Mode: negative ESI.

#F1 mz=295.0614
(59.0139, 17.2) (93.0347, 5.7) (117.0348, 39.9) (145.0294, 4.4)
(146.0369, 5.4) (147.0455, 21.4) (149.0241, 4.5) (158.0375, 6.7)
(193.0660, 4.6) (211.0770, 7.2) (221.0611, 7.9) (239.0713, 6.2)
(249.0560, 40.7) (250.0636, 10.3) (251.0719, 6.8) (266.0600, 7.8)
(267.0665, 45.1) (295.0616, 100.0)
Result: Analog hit: Purpurogallin | O=c1c(O)cccc2cc(O)c(O)c(O)c12 | [M-H]- | delta +76.0313 | +C6H4. Formula C17H12O5, [M-H]-. Treat the relationship as a lead only. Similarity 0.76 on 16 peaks. CE 27.5.
Peaks:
- 93.0347 C6H5O-
- 117.0348 C8H5O-
- 145.0294 C9H5O2-
- 146.0369 C9H6O2-•
- 147.0455 C9H7O2-
- 158.0375 C10H6O2-•
- 193.0660 C14H9O-
- 211.0770 C14H11O2- loss of C3O3
- 221.0611 C15H9O2- loss of C2H2O3
- 239.0713 C15H11O3- loss of C2O2
- 249.0560 C16H9O3- loss of CH2O2
- 250.0636 C16H10O3-•
- 251.0719 C16H11O3- loss of CO2
- 267.0665 C16H11O4- loss of CO
- 295.0616 C17H11O5- (precursor)

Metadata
Organism listed for the study: Prunus persica
MS platform: Q Exactive
Title: Reference metabolome of Prunus persica, several tissues, redundant spectra removed
